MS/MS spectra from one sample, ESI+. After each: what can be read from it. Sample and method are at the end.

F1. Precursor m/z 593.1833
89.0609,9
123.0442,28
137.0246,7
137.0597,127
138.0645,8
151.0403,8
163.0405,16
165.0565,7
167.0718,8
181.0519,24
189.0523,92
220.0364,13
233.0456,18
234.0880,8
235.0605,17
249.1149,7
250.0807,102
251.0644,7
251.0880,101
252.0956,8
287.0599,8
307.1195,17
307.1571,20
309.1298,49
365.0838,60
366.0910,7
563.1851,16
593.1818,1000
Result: Likely formula C26H34O14 ([M+Na]+, ion C26H34NaO14+). RT 2.3 min.
Assigned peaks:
123.0442 = C7H7O2+
137.0597 = C8H9O2+
189.0523 = C9H10NaO3+
220.0364 = C11H8O5+•
235.0605 = C12H11O5+
250.0807 = C11H15NaO5+•
365.0838 = C15H18NaO9+
593.1818 = precursor

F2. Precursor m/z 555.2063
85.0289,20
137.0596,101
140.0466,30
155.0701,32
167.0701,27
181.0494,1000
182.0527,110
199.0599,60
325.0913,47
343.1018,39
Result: Likely formula C26H34O13 ([M+H]+, ion C26H35O13+). RT 2.6 min.
Candidates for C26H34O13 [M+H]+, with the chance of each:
COc1cc(C(=O)OCC2OC(Oc3c(OC)cc(CCCO)cc3OC)C(O)C(O)C2O)cc(OC)c1O (in silico) (12%)
not listed (88%)
Assigned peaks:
137.0596 = C8H9O2+
181.0494 = C9H9O4+
199.0599 = C9H11O5+
325.0913 = C15H17O8+

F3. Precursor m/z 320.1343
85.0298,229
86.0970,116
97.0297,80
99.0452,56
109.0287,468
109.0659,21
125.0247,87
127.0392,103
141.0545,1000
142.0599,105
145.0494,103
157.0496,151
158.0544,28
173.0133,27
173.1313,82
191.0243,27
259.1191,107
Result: Likely formula C13H18O8 ([M+NH4]+, ion C13H22NO8+). RT 0.6 min.
Candidates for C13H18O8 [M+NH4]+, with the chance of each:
Methoxybenzenediol + O-Hex, COc1cc(O)ccc1OC1OC(CO)C(O)C(O)C1O (26%)
COc1cc(O)cc(OC2OC(CO)C(O)C(O)C2O)c1 (13%)
Tachioside, COc1cc(OC2OC(CO)C(O)C(O)C2O)ccc1O (12%)
COc1ccc(O)c(OC2OC(CO)C(O)C(O)C2O)c1 (7%)
COc1c(O)cccc1OC1OC(CO)C(O)C(O)C1O (6%)
not listed (36%)
Assigned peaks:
109.0287 = C6H5O2+
127.0392 = C6H7O3+
141.0545 = C7H9O3+
145.0494 = C6H9O4+
157.0496 = C7H9O4+

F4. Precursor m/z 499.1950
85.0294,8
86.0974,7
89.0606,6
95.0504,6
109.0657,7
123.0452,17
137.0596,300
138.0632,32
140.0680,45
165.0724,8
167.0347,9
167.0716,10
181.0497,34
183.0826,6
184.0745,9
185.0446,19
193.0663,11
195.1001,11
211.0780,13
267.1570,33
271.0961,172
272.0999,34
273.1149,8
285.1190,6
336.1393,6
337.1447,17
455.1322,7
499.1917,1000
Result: Likely formula C25H32O9 ([M+Na]+, ion C25H32NaO9+). RT 2.2 min.
Assigned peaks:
137.0596 = C8H9O2+
181.0497 = C9H9O4+
185.0446 = C8H9O5+
267.1570 = C13H24NaO4+
271.0961 = C16H15O4+
337.1447 = C21H21O4+
499.1917 = precursor

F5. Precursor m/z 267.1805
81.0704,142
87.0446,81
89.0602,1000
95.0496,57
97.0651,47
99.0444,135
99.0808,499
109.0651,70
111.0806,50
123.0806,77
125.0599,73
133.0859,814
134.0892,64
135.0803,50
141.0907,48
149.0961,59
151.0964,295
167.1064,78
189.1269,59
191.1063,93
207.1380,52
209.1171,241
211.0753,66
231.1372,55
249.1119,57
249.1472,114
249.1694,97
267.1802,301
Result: Ion formula C12H27O6+; adduct and structure open. RT 2.0 min.
Assigned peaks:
81.0704 = C6H9+
87.0446 = C4H7O2+
89.0602 = C4H9O2+
95.0496 = C6H7O+
97.0651 = C6H9O+
99.0444 = C5H7O2+
99.0808 = C6H11O+
109.0651 = C7H9O+
111.0806 = C7H11O+
125.0599 = C7H9O2+
133.0859 = C6H13O3+
135.0803 = C9H11O+
141.0907 = C8H13O2+
149.0961 = C10H13O+
151.0964 = C6H15O4+
167.1064 = C10H15O2+
249.1694 = C12H25O5+
267.1802 = precursor

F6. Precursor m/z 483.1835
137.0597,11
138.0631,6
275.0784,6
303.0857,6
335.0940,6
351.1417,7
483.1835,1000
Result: Likely formula C21H32O11 ([M+Na]+, ion C21H32NaO11+). RT 2.2 min.
Assigned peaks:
137.0597 = C8H9O2+
335.0940 = C11H20NaO10+
351.1417 = C16H24NaO7+
483.1835 = precursor

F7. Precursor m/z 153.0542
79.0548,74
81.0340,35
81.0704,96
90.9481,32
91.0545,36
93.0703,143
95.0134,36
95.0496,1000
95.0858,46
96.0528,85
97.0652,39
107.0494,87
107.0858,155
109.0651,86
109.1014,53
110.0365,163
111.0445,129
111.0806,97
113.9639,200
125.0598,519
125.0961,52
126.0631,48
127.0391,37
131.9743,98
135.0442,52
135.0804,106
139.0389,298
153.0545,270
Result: Ion formula C8H9O3+; adduct and structure open. Possibly formed in the source. RT 1.8 min.
Assigned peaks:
79.0548 = C6H7+
81.0704 = C6H9+
95.0496 = C6H7O+
107.0494 = C7H7O+
109.0651 = C7H9O+
110.0365 = C6H6O2+•
111.0445 = C6H7O2+
125.0598 = C7H9O2+
135.0442 = C8H7O2+
139.0389 = C7H7O3+
153.0545 = precursor

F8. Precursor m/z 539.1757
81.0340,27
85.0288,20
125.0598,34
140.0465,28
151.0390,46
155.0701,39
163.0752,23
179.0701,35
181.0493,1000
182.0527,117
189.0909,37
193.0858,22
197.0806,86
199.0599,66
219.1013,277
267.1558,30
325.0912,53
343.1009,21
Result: Likely formula C25H30O13 ([M+H]+, ion C25H31O13+). Likely class: Tannins. RT 2.6 min.
Candidates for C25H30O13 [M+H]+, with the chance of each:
COc1cc(C(=O)CCO)ccc1OC1OC(COC(=O)c2cc(OC)c(O)c(OC)c2)C(O)C(O)C1O (in silico) (9%)
COc1cc(C(=O)CCOC2OC(COC(=O)c3cc(OC)c(O)c(OC)c3)C(O)C(O)C2O)ccc1O (in silico) (3%)
not listed (88%)
Assigned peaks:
151.0390 = C8H7O3+
181.0493 = C9H9O4+
197.0806 = C10H13O4+
199.0599 = C9H11O5+
219.1013 = C13H15O3+
325.0912 = C15H17O8+

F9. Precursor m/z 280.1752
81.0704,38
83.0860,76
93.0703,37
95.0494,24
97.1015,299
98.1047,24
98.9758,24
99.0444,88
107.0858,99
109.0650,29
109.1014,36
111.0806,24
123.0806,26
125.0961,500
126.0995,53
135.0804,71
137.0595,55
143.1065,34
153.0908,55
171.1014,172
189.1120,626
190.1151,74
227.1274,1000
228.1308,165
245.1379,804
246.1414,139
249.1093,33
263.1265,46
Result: Likely formula C12H22O6 ([M+NH4]+, ion C12H26NO6+). RT 2.7 min.
Assigned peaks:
83.0860 = C6H11+
97.1015 = C7H13+
99.0444 = C5H7O2+
107.0858 = C8H11+
135.0804 = C9H11O+
137.0595 = C8H9O2+
153.0908 = C9H13O2+
171.1014 = C9H15O3+
189.1120 = C9H17O4+
227.1274 = C12H19O4+
245.1379 = C12H21O5+

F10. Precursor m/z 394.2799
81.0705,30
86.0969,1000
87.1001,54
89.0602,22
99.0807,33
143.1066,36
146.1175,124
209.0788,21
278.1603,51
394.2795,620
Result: Tentative composition C19H40NO7+. RT 2.1 min.
Assigned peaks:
86.0969 = C5H12N+
146.1175 = C7H16NO2+
278.1603 = C12H24NO6+
394.2795 = precursor

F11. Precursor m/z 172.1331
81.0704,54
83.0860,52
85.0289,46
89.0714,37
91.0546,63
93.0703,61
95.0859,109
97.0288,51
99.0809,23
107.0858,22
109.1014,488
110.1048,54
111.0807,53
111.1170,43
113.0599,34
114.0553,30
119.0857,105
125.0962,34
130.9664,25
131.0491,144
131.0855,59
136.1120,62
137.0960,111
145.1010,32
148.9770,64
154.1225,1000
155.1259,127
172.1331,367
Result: Ion formula C9H18NO2+; adduct and structure open. RT 2.2 min.
Assigned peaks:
81.0704 = C6H9+
83.0860 = C6H11+
85.0289 = C4H5O2+
91.0546 = C7H7+
93.0703 = C7H9+
95.0859 = C7H11+
109.1014 = C8H13+
111.0807 = C7H11O+
111.1170 = C8H15+
119.0857 = C9H11+
136.1120 = C9H14N+
137.0960 = C9H13O+
154.1225 = C9H16NO+
172.1331 = precursor

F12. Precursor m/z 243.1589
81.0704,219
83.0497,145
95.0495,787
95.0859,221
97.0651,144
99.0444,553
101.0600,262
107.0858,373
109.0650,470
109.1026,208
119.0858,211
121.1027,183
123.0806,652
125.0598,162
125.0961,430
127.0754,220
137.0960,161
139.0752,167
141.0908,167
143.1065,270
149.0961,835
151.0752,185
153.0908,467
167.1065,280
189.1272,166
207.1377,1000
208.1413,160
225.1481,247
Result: Ion formula C13H23O4+; adduct and structure open. RT 2.1 min.
Assigned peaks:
81.0704 = C6H9+
83.0497 = C5H7O+
95.0495 = C6H7O+
95.0859 = C7H11+
97.0651 = C6H9O+
99.0444 = C5H7O2+
101.0600 = C5H9O2+
107.0858 = C8H11+
109.0650 = C7H9O+
119.0858 = C9H11+
125.0598 = C7H9O2+
127.0754 = C7H11O2+
137.0960 = C9H13O+
139.0752 = C8H11O2+
141.0908 = C8H13O2+
143.1065 = C8H15O2+
149.0961 = C10H13O+
153.0908 = C9H13O2+
167.1065 = C10H15O2+
189.1272 = C13H17O+
207.1377 = C13H19O2+
225.1481 = C13H21O3+

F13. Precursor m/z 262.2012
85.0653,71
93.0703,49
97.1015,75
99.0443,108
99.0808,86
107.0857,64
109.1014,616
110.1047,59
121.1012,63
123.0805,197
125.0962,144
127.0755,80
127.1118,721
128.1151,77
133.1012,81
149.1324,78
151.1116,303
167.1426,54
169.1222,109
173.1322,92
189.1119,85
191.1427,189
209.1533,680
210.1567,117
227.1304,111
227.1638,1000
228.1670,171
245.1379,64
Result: Likely formula C13H24O4 ([M+NH4]+, ion C13H28NO4+). RT 2.5 min.
Candidates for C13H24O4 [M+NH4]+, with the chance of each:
CC(=O)CCC(O)C1(C)CCC(C(C)(C)O)O1 (11%)
not listed (89%)
Assigned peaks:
85.0653 = C5H9O+
93.0703 = C7H9+
97.1015 = C7H13+
99.0443 = C5H7O2+
99.0808 = C6H11O+
107.0857 = C8H11+
109.1014 = C8H13+
121.1012 = C9H13+
127.0755 = C7H11O2+
127.1118 = C8H15O+
133.1012 = C10H13+
149.1324 = C11H17+
151.1116 = C10H15O+
167.1426 = C11H19O+
169.1222 = C10H17O2+
173.1322 = C13H17+
189.1119 = C9H17O4+
191.1427 = C13H19O+
209.1533 = C13H21O2+
227.1638 = C13H23O3+

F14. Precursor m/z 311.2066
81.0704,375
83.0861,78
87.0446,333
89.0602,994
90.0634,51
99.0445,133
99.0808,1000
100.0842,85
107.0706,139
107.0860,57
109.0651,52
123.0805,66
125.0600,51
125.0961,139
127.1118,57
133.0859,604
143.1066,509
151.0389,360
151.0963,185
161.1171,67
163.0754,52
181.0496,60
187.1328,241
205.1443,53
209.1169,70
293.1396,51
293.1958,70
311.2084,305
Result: Likely formula C14H30O7 ([M+H]+, ion C14H31O7+). RT 2.3 min.
Assigned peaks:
81.0704 = C6H9+
83.0861 = C6H11+
87.0446 = C4H7O2+
89.0602 = C4H9O2+
99.0445 = C5H7O2+
99.0808 = C6H11O+
107.0706 = C4H11O3+
107.0860 = C8H11+
109.0651 = C7H9O+
125.0600 = C7H9O2+
127.1118 = C8H15O+
133.0859 = C6H13O3+
143.1066 = C8H15O2+
151.0963 = C6H15O4+
161.1171 = C8H17O3+
163.0754 = C10H11O2+
205.1443 = C10H21O4+
209.1169 = C12H17O3+
293.1958 = C14H29O6+
311.2084 = precursor

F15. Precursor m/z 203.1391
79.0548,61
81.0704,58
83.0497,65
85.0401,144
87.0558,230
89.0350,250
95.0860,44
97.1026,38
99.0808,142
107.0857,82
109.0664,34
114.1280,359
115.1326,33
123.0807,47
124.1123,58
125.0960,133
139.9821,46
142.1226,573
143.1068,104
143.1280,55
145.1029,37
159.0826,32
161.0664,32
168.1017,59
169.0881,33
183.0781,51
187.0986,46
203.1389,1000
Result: Ion formula C9H19N2O3+; adduct and structure open. RT 2.0 min.
Assigned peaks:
79.0548 = C6H7+
81.0704 = C6H9+
83.0497 = C5H7O+
85.0401 = C3H5N2O+
87.0558 = C3H7N2O+
89.0350 = C2H5N2O2+
95.0860 = C7H11+
99.0808 = C6H11O+
107.0857 = C8H11+
114.1280 = C7H16N+
124.1123 = C8H14N+
142.1226 = C8H16NO+
143.1068 = C8H15O2+
168.1017 = C9H14NO2+
203.1389 = precursor

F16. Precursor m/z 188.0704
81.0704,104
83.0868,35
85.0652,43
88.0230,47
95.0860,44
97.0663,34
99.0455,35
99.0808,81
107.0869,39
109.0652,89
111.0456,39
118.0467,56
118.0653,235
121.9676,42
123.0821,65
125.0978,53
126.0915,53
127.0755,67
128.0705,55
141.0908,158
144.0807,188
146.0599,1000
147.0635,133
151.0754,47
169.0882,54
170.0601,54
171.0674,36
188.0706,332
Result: Ion formula C11H10NO2+; adduct and structure open. RT 0.9 min.
Assigned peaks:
118.0653 = C8H8N+
144.0807 = C10H10N+
146.0599 = C9H8NO+
170.0601 = C11H8NO+
188.0706 = precursor

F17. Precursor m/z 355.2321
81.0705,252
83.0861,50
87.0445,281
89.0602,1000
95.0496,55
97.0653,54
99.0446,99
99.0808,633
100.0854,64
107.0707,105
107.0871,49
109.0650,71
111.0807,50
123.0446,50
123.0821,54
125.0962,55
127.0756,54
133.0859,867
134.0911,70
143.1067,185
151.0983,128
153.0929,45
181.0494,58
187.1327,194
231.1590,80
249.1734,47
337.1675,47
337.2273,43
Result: Likely formula C16H34O8 ([M+H]+, ion C16H35O8+). RT 2.5 min.
Candidates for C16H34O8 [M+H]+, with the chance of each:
CCC(CO)(COCCOCCO)COCCOCCOCCO (in silico) (15%)
not listed (85%)
Assigned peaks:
81.0705 = C6H9+
83.0861 = C6H11+
87.0445 = C4H7O2+
89.0602 = C4H9O2+
95.0496 = C6H7O+
97.0653 = C6H9O+
99.0446 = C5H7O2+
99.0808 = C6H11O+
107.0707 = C4H11O3+
109.0650 = C7H9O+
111.0807 = C7H11O+
123.0446 = C7H7O2+
127.0756 = C7H11O2+
133.0859 = C6H13O3+
143.1067 = C8H15O2+
187.1327 = C10H19O3+

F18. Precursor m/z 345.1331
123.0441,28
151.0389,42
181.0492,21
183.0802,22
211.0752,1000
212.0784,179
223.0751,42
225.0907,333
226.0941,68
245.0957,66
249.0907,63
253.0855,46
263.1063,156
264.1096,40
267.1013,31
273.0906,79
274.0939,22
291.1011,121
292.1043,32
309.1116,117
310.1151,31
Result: Likely formula C19H20O6 ([M+H]+, ion C19H21O6+). RT 2.4 min.
Candidates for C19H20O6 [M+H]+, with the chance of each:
carpinontriol B, O=C1CCc2ccc(O)c(c2)-c2cc(ccc2O)CC(O)C(O)C1O (13%)
Carpinontriol A, O=C1CC(O)C(O)Cc2ccc(O)c(c2)-c2cc(ccc2O)CC1O (11%)
O=C1CC(O)Cc2ccc(O)c(c2)-c2cc(ccc2O)CC(O)C1O (4%)
not listed (72%)
Assigned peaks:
151.0389 = C8H7O3+
211.0752 = C14H11O2+
223.0751 = C15H11O2+
225.0907 = C15H13O2+
245.0957 = C18H13O+
249.0907 = C17H13O2+
253.0855 = C16H13O3+
263.1063 = C18H15O2+
273.0906 = C19H13O2+
291.1011 = C19H15O3+
309.1116 = C19H17O4+

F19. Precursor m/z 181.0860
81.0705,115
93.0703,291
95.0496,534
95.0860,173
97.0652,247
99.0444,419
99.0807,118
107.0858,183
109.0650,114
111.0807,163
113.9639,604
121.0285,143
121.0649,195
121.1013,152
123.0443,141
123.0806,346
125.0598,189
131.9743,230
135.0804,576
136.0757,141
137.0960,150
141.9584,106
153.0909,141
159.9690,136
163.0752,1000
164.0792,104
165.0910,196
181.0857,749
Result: Ion formula C10H13O3+; adduct and structure open. RT 1.9 min.
Assigned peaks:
81.0705 = C6H9+
93.0703 = C7H9+
95.0496 = C6H7O+
95.0860 = C7H11+
97.0652 = C6H9O+
99.0444 = C5H7O2+
99.0807 = C6H11O+
107.0858 = C8H11+
109.0650 = C7H9O+
111.0807 = C7H11O+
121.0285 = C7H5O2+
121.0649 = C8H9O+
123.0443 = C7H7O2+
125.0598 = C7H9O2+
135.0804 = C9H11O+
137.0960 = C9H13O+
153.0909 = C9H13O2+
163.0752 = C10H11O2+
181.0857 = precursor

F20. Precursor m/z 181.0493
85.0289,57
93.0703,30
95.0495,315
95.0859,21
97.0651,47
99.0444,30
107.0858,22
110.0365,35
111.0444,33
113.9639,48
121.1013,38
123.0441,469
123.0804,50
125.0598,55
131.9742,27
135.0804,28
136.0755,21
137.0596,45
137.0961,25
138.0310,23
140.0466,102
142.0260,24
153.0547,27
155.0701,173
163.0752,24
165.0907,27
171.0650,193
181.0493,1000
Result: Ion formula C9H9O4+; adduct and structure open. Possibly formed in the source. RT 2.4 min.
Assigned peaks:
85.0289 = C4H5O2+
93.0703 = C7H9+
95.0495 = C6H7O+
97.0651 = C6H9O+
99.0444 = C5H7O2+
111.0444 = C6H7O2+
123.0441 = C7H7O2+
125.0598 = C7H9O2+
137.0596 = C8H9O2+
140.0466 = C7H8O3+•
153.0547 = C8H9O3+
181.0493 = precursor

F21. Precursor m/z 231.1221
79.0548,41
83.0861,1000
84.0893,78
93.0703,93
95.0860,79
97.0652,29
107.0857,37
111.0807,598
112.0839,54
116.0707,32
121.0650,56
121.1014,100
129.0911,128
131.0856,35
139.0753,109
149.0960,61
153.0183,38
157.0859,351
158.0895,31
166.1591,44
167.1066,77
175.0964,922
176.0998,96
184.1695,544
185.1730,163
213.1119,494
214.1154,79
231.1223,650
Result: Tentative composition C11H19O5+. RT 2.3 min.
Assigned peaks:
79.0548 = C6H7+
83.0861 = C6H11+
93.0703 = C7H9+
95.0860 = C7H11+
111.0807 = C7H11O+
121.0650 = C8H9O+
121.1014 = C9H13+
129.0911 = C7H13O2+
139.0753 = C8H11O2+
149.0960 = C10H13O+
157.0859 = C8H13O3+
167.1066 = C10H15O2+
175.0964 = C8H15O4+
213.1119 = C11H17O4+
231.1223 = precursor

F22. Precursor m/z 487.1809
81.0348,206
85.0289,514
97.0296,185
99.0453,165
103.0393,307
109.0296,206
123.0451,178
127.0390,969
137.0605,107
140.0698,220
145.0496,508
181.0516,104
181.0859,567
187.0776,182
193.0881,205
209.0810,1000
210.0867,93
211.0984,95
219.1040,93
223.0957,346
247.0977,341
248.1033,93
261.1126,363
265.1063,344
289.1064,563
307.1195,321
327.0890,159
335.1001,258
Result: Ion formula C22H31O12+; adduct and structure open. RT 2.0 min.
Assigned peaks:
85.0289 = C4H5O2+
103.0393 = C4H7O3+
123.0451 = C7H7O2+
127.0390 = C6H7O3+
137.0605 = C8H9O2+
145.0496 = C6H9O4+
181.0859 = C10H13O3+
209.0810 = C11H13O4+
223.0957 = C12H15O4+
261.1126 = C15H17O4+
265.1063 = C14H17O5+
289.1064 = C16H17O5+

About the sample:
Source given for the study: environmental samples
Acquired on: Q Exactive
Run details: setting: roommates apartment; extract: 50% ethanol swab; material: surface swab
Dataset: MS Human Habitat Group 4
Keywords: Room, floor, furniture, environment
Accession: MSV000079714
